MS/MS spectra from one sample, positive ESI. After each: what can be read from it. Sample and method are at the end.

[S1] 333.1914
[70.065, 31][C4H8N+] [72.081, 15][C4H10N+] [84.044, 7][C4H6NO+] [84.081, 24][C5H10N+] [86.097, 52][C5H12N+] [110.071, 15][C5H8N3+] [116.071, 78][C5H10NO2+] [120.081, 47][C8H10N+] [121.101, 6][C9H13+] [122.027, 8] [129.102, 10][C6H13N2O+] [132.102, 7][C6H14NO2+] [162.102, 5][C9H12N3+] [173.129, 34][C8H17N2O2+] [191.118, 24][C11H15N2O+] [201.124, 6][C9H17N2O3+] [211.133, 9][C12H19O3+] [219.113, 6][C12H15N2O2+] [228.149, 6][C14H18N3+] [230.166, 11][C14H20N3+] [245.177, 9] [246.160, 11][C14H20N3O+] [265.074, 5] [289.203, 8][C16H25N4O+] [291.180, 7][C15H23N4O2+] [293.068, 7] [311.079, 11] [333.191, 100][C17H25N4O3+ (precursor)]
Interpretation: Ion formula C17H25N4O3+; adduct and structure open. Another ion of the same compound would help confirm this. Retention 128 s.

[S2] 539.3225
[72.081, 4][C4H10N+] [84.081, 10][C5H10N+] [98.096, 13][C6H12N+] [100.076, 4][C5H10NO+] [112.112, 62][C7H14N+] [113.116, 3] [129.139, 86][C7H17N2+] [130.142, 5] [147.044, 60][C9H7O2+] [148.048, 5] [151.076, 14][C9H11O2+] [155.118, 15][C8H15N2O+] [191.070, 79][C11H11O3+] [192.074, 9] [204.102, 23][C12H14NO2+] [214.191, 6][C11H24N3O+] [229.202, 6][C11H25N4O+] [247.144, 18][C14H19N2O2+] [248.128, 46][C14H18NO3+] [249.131, 6] [275.175, 11][C16H23N2O2+] [319.201, 28][C18H27N2O3+] [320.205, 5] [360.228, 9][C20H30N3O3+] [375.238, 13][C20H31N4O3+] [376.241, 4] [393.286, 11][C21H37N4O3+] [539.323, 100][C30H43N4O5+ (precursor)]
Interpretation: C30H43N4O5+; most likely C30H42N4O5 as [M+H]+. No structure assigned. Retention 128 s.
Structure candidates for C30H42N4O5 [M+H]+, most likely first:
COc1ccc(C=CC(=O)N2CCCCNCCCNC(c3ccc(O)cc3)CC(=O)NCCC2)cc1OC (in silico) 0.13
not listed 0.87

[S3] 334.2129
[70.065, 10][C4H8N+] [72.081, 30][C4H10N+] [84.044, 4] [84.081, 9][C5H10N+] [86.096, 18][C5H12N+] [99.092, 3] [100.076, 57][C5H10NO+] [101.079, 3] [107.049, 4] [110.071, 3] [116.070, 4] [117.102, 8][C5H13N2O+] [119.049, 4][C8H7O+] [147.044, 100][C9H7O2+] [148.047, 10] [153.055, 10][C8H9O3+] [157.133, 8][C8H17N2O+] [170.165, 4][C9H20N3+] [171.149, 19][C9H19N2O+] [188.070, 3] [188.176, 56][C9H22N3O+] [189.179, 6] [195.065, 11][C8H9N3O3+•] [204.102, 46][C12H14NO2+] [205.105, 7] [218.118, 11][C13H16NO2+] [317.184, 6] [334.212, 87][C18H28N3O3+ (precursor)]
Interpretation: C18H28N3O3+; most likely C18H27N3O3 as [M+H]+. No structure assigned. Likely class: Cinnamic acids and derivatives. Retention 103 s.
Structure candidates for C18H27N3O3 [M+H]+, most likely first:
CC(=O)NCCCNCCCCNC(=O)C=Cc1ccc(O)cc1 (in silico) 0.19
not listed 0.81

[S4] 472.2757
[69.034, 18][C4H5O+] [70.065, 9] [72.081, 9] [83.049, 11][C5H7O+] [84.081, 7] [86.097, 13] [87.044, 47][C4H7O2+] [89.060, 100][C4H9O2+] [95.049, 6][C6H7O+] [99.044, 41][C5H7O2+] [111.044, 34][C6H7O2+] [125.060, 11][C7H9O2+] [131.070, 10][C6H11O3+] [133.086, 55][C6H13O3+] [137.060, 7][C8H9O2+] [151.097, 8][C6H15O4+] [155.070, 27][C8H11O3+] [173.081, 6][C8H13O4+] [175.096, 5][C8H15O4+] [177.112, 8][C8H17O4+] [195.123, 7][C8H19O5+] [199.096, 8][C10H15O4+] [243.123, 6][C12H19O5+] [259.096, 10][C15H15O4+] [261.133, 7] [305.158, 8] [455.249, 40][C20H39O11+] [456.253, 12]
Interpretation: C20H42NO11+; most likely C20H38O11 as [M+NH4]+. No structure assigned. Retention 126 s.
Structure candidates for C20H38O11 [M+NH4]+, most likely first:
OCCOCCOCCOCCOC1COC2C(OCCOCCOCCO)COC12 (in silico) 0.12
OCCOCCOCCOCCOC=COC=COCCOCCOCCOCCO (in silico) 0.03
not listed 0.85

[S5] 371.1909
[70.029, 7][C3H4NO+] [70.065, 40][C4H8N+] [72.081, 41][C4H10N+] [84.044, 8][C4H6NO+] [84.081, 19][C5H10N+] [86.096, 17][C5H12N+] [87.055, 84][C3H7N2O+] [110.071, 8][C5H8N3+] [114.066, 22][C4H8N3O+] [114.091, 69][C6H12NO+] [115.095, 4] [116.071, 100][C5H10NO2+] [117.074, 4] [130.050, 4] [130.086, 4] [137.060, 4] [142.086, 48][C7H12NO2+] [171.076, 20][C7H11N2O3+] [185.092, 23][C8H13N2O3+] [195.076, 40][C9H11N2O3+] [196.060, 68][C9H10NO4+] [197.063, 7] [212.103, 18][C9H14N3O3+] [213.087, 29][C9H13N2O4+] [230.113, 22][C9H16N3O4+] [256.129, 13][C11H18N3O4+] [353.221, 3] [354.166, 12][C16H24N3O6+]
Interpretation: C16H27N4O6+; most likely C16H26N4O6 as [M+H]+. No structure assigned. Retention 98 s.
Structure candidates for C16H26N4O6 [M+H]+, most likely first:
CC(=O)NC(C(=O)NC(CC(N)=O)C(=O)N1CCCC1C(=O)O)C(C)C (in silico) 0.10
not listed 0.90

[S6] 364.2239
[70.065, 7][C4H8N+] [72.081, 11][C4H10N+] [84.081, 5][C5H10N+] [86.097, 7][C5H12N+] [100.076, 63][C5H10NO+] [101.079, 3] [117.102, 4][C5H13N2O+] [145.028, 17][C9H5O2+] [171.149, 10][C9H19N2O+] [177.055, 100][C10H9O3+] [178.058, 9] [188.176, 24][C9H22N3O+] [234.112, 10][C13H16NO3+] [248.128, 11][C14H18NO3+] [364.223, 90][C19H30N3O4+ (precursor)]
Interpretation: C19H30N3O4+; most likely C19H29N3O4 as [M+H]+. No structure assigned. Retention 112 s.
Structure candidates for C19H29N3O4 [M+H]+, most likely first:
COc1cc(C=CC(=O)NCCCCNCCCNC(C)=O)ccc1O (in silico) 0.12
COc1cc(C=CC(=O)NCCCNCCCCNC(C)=O)ccc1O (in silico) 0.07
not listed 0.81

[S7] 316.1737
[60.081, 21][C3H10N+] [70.065, 14][C4H8N+] [72.081, 35][C4H10N+] [81.070, 10][C6H9+] [84.045, 4][C4H6NO+] [84.081, 16][C5H10N+] [85.028, 100][C4H5O2+] [86.032, 4] [86.096, 23][C5H12N+] [109.065, 17][C7H9O+] [110.071, 5] [114.066, 4] [116.071, 18][C5H10NO2+] [127.075, 8][C7H11O2+] [129.102, 5] [136.076, 5][C8H10NO+] [137.060, 32][C8H9O2+] [144.102, 5][C7H14NO2+] [171.149, 16] [173.128, 5] [199.144, 6] [211.096, 31][C11H15O4+] [212.103, 6] [221.081, 4][C12H13O4+] [240.102, 6] [257.102, 16][C12H17O6+] [299.103, 5] [316.175, 74][C15H26NO6+ (precursor)]
Interpretation: CAR 8:2;O2, C15H25NO6, [M+H]+; acylcarnitine by its class-specific fragments. Retention 99 s.

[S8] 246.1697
[67.055, 7][C5H7+] [69.070, 6][C5H9+] [84.081, 7] [86.097, 11] [91.054, 10][C7H7+] [93.070, 7][C7H9+] [105.070, 9][C8H9+] [107.086, 5][C8H11+] [109.065, 4][C7H9O+] [112.112, 7] [119.086, 6][C9H11+] [124.087, 8] [125.060, 5][C7H9O2+] [129.139, 5] [131.085, 10][C10H11+] [133.101, 100][C10H13+] [134.105, 12] [137.060, 4] [147.117, 17][C11H15+] [151.112, 34][C10H15O+] [152.115, 5] [155.070, 14] [155.118, 6] [175.112, 15][C12H15O+] [193.122, 45][C12H17O2+] [194.126, 6] [211.133, 31][C12H19O3+] [212.136, 5]
Interpretation: C12H24NO4+; most likely C12H20O4 as [M+NH4]+. No structure assigned. Retention 123 s.
Structure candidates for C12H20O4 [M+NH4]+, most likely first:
11-hydroxy-9,10-dihydrojasmonic acid, CC(O)CCCC1C(=O)CCC1CC(=O)O 0.19
12-hydroxy-9,10-dihydrojasmonic acid, O=C(O)CC1CCC(=O)C1CCCCCO 0.03
not listed 0.78

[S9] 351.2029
[70.066, 6][C4H8N+] [72.081, 7][C4H10N+] [84.081, 7][C5H10N+] [86.097, 7][C5H12N+] [114.103, 4][C5H12N3+] [116.071, 4] [120.081, 3] [128.118, 23][C6H14N3+] [129.102, 10][C6H13N2O+] [130.050, 3] [147.044, 4][C9H7O2+] [175.039, 25][C10H7O3+] [207.065, 100][C11H11O4+] [208.069, 12] [277.155, 9][C15H21N2O3+] [278.137, 7] [290.149, 3] [295.165, 5][C15H23N2O4+] [320.162, 3] [334.175, 8][C17H24N3O4+] [351.203, 60][C17H27N4O4+ (precursor)]
Interpretation: C17H27N4O4+; most likely C17H26N4O4 as [M+H]+. No structure assigned. Likely class: Cinnamic acids and derivatives. Retention 127 s.
Structure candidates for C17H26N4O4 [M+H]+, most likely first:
CNC(=N)NCCCCNC(=O)C=Cc1cc(OC)c(O)c(OC)c1 (in silico) 0.12
not listed 0.88

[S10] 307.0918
[70.065, 10][C4H8N+] [72.081, 5][C4H10N+] [84.044, 3] [84.081, 12][C5H10N+] [86.096, 14] [116.070, 4] [130.065, 60][C9H8N+] [131.069, 7] [132.044, 7][C8H6NO+] [146.060, 9][C9H8NO+] [157.076, 100][C10H9N2+] [158.060, 97][C10H8NO+] [159.064, 12] [162.055, 7][C9H8NO2+] [163.039, 4] [175.087, 72][C10H11N2O+] [176.090, 9] [199.087, 4] [201.066, 9][C11H9N2O2+] [203.081, 9][C11H11N2O2+] [221.092, 5][C11H13N2O3+] [243.076, 18][C13H11N2O3+] [245.092, 3] [261.087, 50][C13H13N2O4+] [262.089, 7] [271.071, 4][C14H11N2O4+] [289.082, 11][C14H13N2O5+] [307.092, 4][C14H15N2O6+ (precursor)]
Interpretation: C14H15N2O6+; most likely C14H14N2O6 as [M+H]+. No structure assigned. Retention 103 s.

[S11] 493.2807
[70.065, 6][C4H8N+] [84.081, 23][C5H10N+] [86.097, 4][C5H12N+] [98.096, 37][C6H12N+] [100.076, 28][C5H10NO+] [110.096, 5][C7H12N+] [112.112, 16][C7H14N+] [119.049, 6][C8H7O+] [120.057, 4] [129.139, 8][C7H17N2+] [155.118, 31][C8H15N2O+] [169.134, 14][C9H17N2O+] [171.149, 4][C9H19N2O+] [200.176, 3][C10H22N3O+] [214.191, 16][C11H24N3O+] [229.202, 9][C11H25N4O+] [251.070, 34][C16H11O3+] [252.073, 6] [265.086, 24][C17H13O3+] [266.089, 4] [291.063, 3] [322.143, 9][C20H20NO3+] [348.122, 12][C21H18NO4+] [419.196, 3][C25H27N2O4+] [422.208, 4][C24H28N3O4+] [475.270, 5][C28H35N4O3+] [476.257, 6][C28H34N3O4+] [493.281, 100][C28H37N4O4+ (precursor)]
Interpretation: C28H37N4O4+; most likely C28H36N4O4 as [M+H]+. No structure assigned. Retention 117 s.
Structure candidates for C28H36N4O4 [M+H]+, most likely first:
O=C1C2c3cc(ccc3OC2c2ccc(O)cc2)C2CC(O)=NCCCN1CCCCNCCCN2 0.28
O=C1CC2NCCCNCCCCN(CCCN1)C(=O)C=Cc1ccc(O)c(c1)Oc1ccc2cc1 0.17
O=C1CC2NCCCCNCCCN(CCCN1)C(=O)C1c3cc2ccc3OC1c1ccc(O)cc1 0.05
O=C1CC2NCCCNCCCCN(CCCN1)C(=O)C1c3c(cccc32)OC1c1ccc(O)cc1 0.04
not listed 0.46

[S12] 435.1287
[85.029, 9][C4H5O2+] [103.039, 9][C4H7O3+] [107.049, 57][C7H7O+] [118.086, 19] [121.028, 9][C7H5O2+] [127.039, 8][C6H7O3+] [135.044, 11][C8H7O2+] [223.075, 35][C15H11O2+] [239.070, 91][C15H11O3+] [240.073, 16] [241.086, 34][C15H13O3+] [251.070, 23][C16H11O3+] [265.086, 25][C17H13O3+] [267.065, 11][C16H11O4+] [269.080, 100][C16H13O4+] [270.084, 19] [287.091, 8][C16H15O5+] [293.080, 56][C18H13O4+] [294.083, 12] [297.075, 46][C17H13O5+] [321.076, 8][C19H13O5+] [323.091, 39][C19H15O5+] [324.094, 10] [335.091, 23][C20H15O5+] [353.102, 22][C20H17O6+] [371.113, 16][C20H19O7+] [389.123, 46][C20H21O8+] [390.126, 11]
Interpretation: C21H23O10+; most likely C21H22O10 as [M+H]+. No structure assigned. Retention 98 s.
Structure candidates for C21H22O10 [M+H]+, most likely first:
O=C1c2ccc(O)c(C3OC(CO)C(O)C(O)C3O)c2OC1(O)Cc1ccc(O)cc1 0.24
not listed 0.76

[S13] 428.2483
[69.034, 25][C4H5O+] [70.066, 52] [72.081, 77] [74.060, 10] [83.049, 21][C5H7O+] [84.045, 12] [84.081, 31] [86.097, 68] [87.044, 67][C4H7O2+] [89.060, 100][C4H9O2+] [99.044, 53][C5H7O2+] [110.071, 19] [111.044, 48][C6H7O2+] [116.071, 54] [120.081, 15] [125.060, 11][C7H9O2+] [129.102, 18] [131.070, 14][C6H11O3+] [133.086, 56][C6H13O3+] [140.070, 31] [151.097, 11][C6H15O4+] [155.070, 23][C8H11O3+] [187.108, 23] [201.087, 10] [215.103, 22] [313.118, 24] [411.223, 71][C18H35O10+] [412.226, 21]
Interpretation: Ion formula C18H38NO10+; adduct and structure open. Retention 118 s.

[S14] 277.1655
[69.034, 7] [70.065, 8] [72.081, 6][C4H10N+] [84.081, 6] [86.097, 5] [114.103, 35][C5H12N3+] [115.087, 12][C5H11N2O+] [146.060, 9] [147.044, 100][C9H7O2+] [148.048, 10] [163.039, 4] [188.070, 4] [216.160, 21] [217.134, 13][C13H17N2O+] [217.163, 3] [218.118, 15][C13H16NO2+] [260.094, 4] [260.139, 22][C14H18N3O2+] [261.143, 4] [277.165, 86][C14H21N4O2+ (precursor)]
Interpretation: C14H20N4O2, [M+H]+: Coumaroyl agmatine or an isomer (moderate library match). C(CCN=C(N)N)CNC(=O)C=Cc1ccc(O)cc1. Compound class: Cinnamic acids and derivatives. Retention 109 s.

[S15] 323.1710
[60.056, 15] [70.065, 19][C4H8N+] [72.081, 7][C4H10N+] [84.081, 13][C5H10N+] [86.097, 20][C5H12N+] [110.071, 4][C5H8N3+] [112.087, 8][C5H10N3+] [114.103, 12][C5H12N3+] [115.087, 4][C5H11N2O+] [116.071, 5][C5H10NO2+] [120.081, 10][C8H10N+] [127.087, 6][C6H11N2O+] [129.102, 4][C6H13N2O+] [129.113, 10][C5H13N4+] [130.086, 4][C6H12NO2+] [136.076, 4][C8H10NO+] [145.028, 17][C9H5O2+] [147.124, 5][C5H15N4O+] [161.023, 6][C9H5O3+] [177.055, 100][C10H9O3+] [178.058, 12] [193.049, 39][C10H9O4+] [246.112, 4] [263.139, 4][C14H19N2O3+] [305.160, 17][C15H21N4O3+] [306.144, 6][C15H20N3O4+] [306.180, 8] [323.171, 81][C15H23N4O4+ (precursor)]
Interpretation: C15H23N4O4+; most likely C15H22N4O4 as [M+H]+. No structure assigned. Likely class: Cinnamic acids and derivatives. Retention 102 s.

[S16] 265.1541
[72.081, 5][C4H10N+] [89.107, 6][C4H13N2+] [145.028, 18][C9H5O2+] [177.054, 100][C10H9O3+ feruloyl acylium] [178.058, 12] [248.128, 8][C14H18NO3+] [265.154, 14][C14H21N2O3+ (precursor)]
Interpretation: [M+H]+, C14H20N2O3, COc1cc(C=CC(=O)NCCCCN)ccc1O, Feruloylputrescine [level 2]. Compound class: Phenylpropanoids and polyketides > Cinnamic acids and derivatives. Retention 96 s.

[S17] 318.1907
[55.055, 3][C4H7+] [60.081, 25][C3H10N+] [70.065, 5][C4H8N+] [72.081, 4][C4H10N+] [83.086, 19][C6H11+] [84.081, 6][C5H10N+] [85.029, 68][C4H5O2+] [86.032, 3] [86.097, 11][C5H12N+] [95.085, 2] [111.080, 18][C7H11O+] [114.066, 9] [120.081, 3][C8H10N+] [121.065, 2] [129.091, 5][C7H13O2+] [132.102, 2] [139.075, 15][C8H11O2+] [144.102, 6][C7H14NO2+] [148.112, 4][C10H14N+] [157.086, 39][C8H13O3+] [158.090, 3] [175.097, 66][C8H15O4+] [176.100, 5] [241.107, 3][C12H17O5+] [259.117, 22][C12H19O6+] [260.121, 4] [301.117, 3] [318.191, 100][C15H28NO6+ (precursor)]
Interpretation: acylcarnitine; CAR 8:1;O2; C15H27NO6; [M+H]+. Retention 112 s.

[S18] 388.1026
[70.065, 38][C4H8N+] [72.081, 17][C4H10N+] [84.045, 21][C4H6NO+] [84.081, 12][C5H10N+] [86.097, 17] [102.055, 6][C4H8NO2+] [110.072, 4] [116.071, 10][C5H10NO2+] [120.081, 3] [129.066, 12] [129.102, 7] [136.076, 4][C8H10NO+] [162.055, 100][C9H8NO2+] [163.059, 9] [165.055, 19][C9H9O3+] [167.070, 4][C9H11O3+] [183.149, 3] [188.034, 4][C10H6NO3+] [191.034, 8][C10H7O4+] [209.044, 23][C10H9O5+] [266.080, 5][C16H12NO3+] [282.076, 5][C16H12NO4+] [306.076, 4] [308.091, 3] [311.078, 6][C14H15O8+] [334.071, 5][C19H12NO5+] [352.082, 13][C19H14NO6+] [370.093, 3]
Interpretation: C19H18NO8+; most likely C19H17NO8 as [M+H]+. No structure assigned. Retention 111 s.

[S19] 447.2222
[70.065, 18][C4H8N+] [72.081, 8][C4H10N+] [84.045, 3][C4H6NO+] [84.081, 7][C5H10N+] [86.097, 19][C5H12N+] [110.071, 3][C5H8N3+] [116.071, 5][C5H10NO2+] [118.086, 2][C5H12NO2+] [120.081, 6][C8H10N+] [129.103, 3][C6H13N2O+] [132.081, 6][C9H10N+] [136.076, 3][C8H10NO+] [138.053, 10][C5H9NNaO2+] [154.048, 5][C5H9NNaO3+] [173.128, 4][C8H17N2O2+] [201.123, 2][C9H17N2O3+] [201.139, 4][C13H17N2+] [207.111, 8][C9H16N2NaO2+] [229.134, 2][C14H17N2O+] [235.105, 12][C10H16N2NaO3+] [247.130, 2] [253.116, 15][C10H18N2NaO4+] [257.129, 2] [334.174, 2][C15H25N3NaO4+] [350.169, 37][C15H25N3NaO5+] [351.172, 6] [419.227, 2][C19H32N4NaO5+] [447.222, 100][C20H32N4NaO6+ (precursor)]
Interpretation: C20H32N4NaO6+; most likely C20H32N4O6 as [M+Na]+. No structure assigned. Retention 111 s.
Structure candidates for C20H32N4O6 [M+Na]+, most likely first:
CC(=O)NC(C)C(=O)NC(C(=O)N1CCCC1C(=O)N1CCCC1C(=O)O)C(C)C (in silico) 0.11
not listed 0.89

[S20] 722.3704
[70.065, 100][C4H8N+] [74.060, 10][C3H8NO+] [84.081, 7][C5H10N+] [86.097, 26][C5H12N+] [98.060, 9][C5H8NO+] [126.055, 7][C6H8NO2+] [129.102, 3] [141.065, 3] [141.102, 34][C7H13N2O+] [169.097, 40][C8H13N2O2+] [182.082, 8][C9H12NO3+] [183.149, 18][C10H19N2O+] [185.092, 4] [203.102, 3] [207.066, 4] [211.144, 22][C11H19N2O2+] [226.119, 33][C10H16N3O3+] [242.113, 4][C10H16N3O4+] [282.179, 7] [309.155, 14] [327.166, 9] [609.290, 4] [722.371, 8][C33H52N7O11+ (precursor)]
Interpretation: C33H52N7O11+; most likely C33H51N7O11 as [M+H]+. No structure assigned. Likely class: Polypeptides. Retention 115 s.
Structure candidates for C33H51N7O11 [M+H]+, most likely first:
CC(C)CC(N)C(=O)N1CCCC1C(=O)NC(C)C(=O)NCC(=O)NC(C(=O)NC(C(=O)NC(Cc1ccc(O)cc1)C(=O)O)C(C)O)C(C)O (in silico) 0.16
not listed 0.84

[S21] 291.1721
[61.011, 3][C2H5S+] [70.065, 14][C4H8N+] [84.081, 38][C5H10N+] [86.097, 7][C5H12N+] [98.096, 6][C6H12N+] [112.087, 5] [132.084, 100][C6H14NS+] [133.088, 7] [274.201, 4] [291.173, 16][C13H27N2O3S+ (precursor)]
Interpretation: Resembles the [M+H]+ spectrum of Met-Leu (CSCCC(N)C(=O)NC(CC(C)C)C(=O)O, m/z 263.1424); the precursor differs by +C2H4. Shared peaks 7, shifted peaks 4. Ion C13H27N2O3S+, neutral C13H26N2O3S. The formula is firmer than the structure. Retention 112 s.

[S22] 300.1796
[95.049, 9][C6H7O+] [105.070, 6][C8H9+] [109.065, 7][C7H9O+] [111.044, 8][C6H7O2+] [119.086, 9][C9H11+] [121.065, 7][C8H9O+] [123.080, 7][C8H11O+] [135.080, 19][C9H11O+] [145.101, 6][C11H13+] [147.080, 7][C10H11O+] [159.081, 7][C11H11O+] [159.117, 9][C12H15+] [161.096, 12][C11H13O+] [165.091, 10][C10H13O2+] [173.133, 7][C13H17+] [175.075, 20] [175.112, 11][C12H15O+] [187.112, 14][C13H15O+] [199.112, 9][C14H15O+] [201.127, 13][C14H17O+] [203.107, 20][C13H15O2+] [211.112, 10][C15H15O+] [217.123, 12][C14H17O2+] [229.122, 14][C15H17O2+] [247.133, 44][C15H19O3+] [248.136, 9] [265.143, 100][C15H21O4+] [266.146, 19]
Interpretation: C15H26NO5+; most likely C15H22O5 as [M+NH4]+. No structure assigned. Retention 121 s.

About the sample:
Organism or sample type: Mus musculus
Acquired on: Q Exactive
Study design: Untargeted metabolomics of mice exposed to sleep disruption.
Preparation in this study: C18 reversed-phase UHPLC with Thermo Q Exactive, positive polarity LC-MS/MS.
Strain: C57BL/6N
Treatment: sleep disruption (group not specified)
Method: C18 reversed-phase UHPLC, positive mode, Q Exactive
Project: ONR MouseStudy
Keywords: Sleep disruption
Accession: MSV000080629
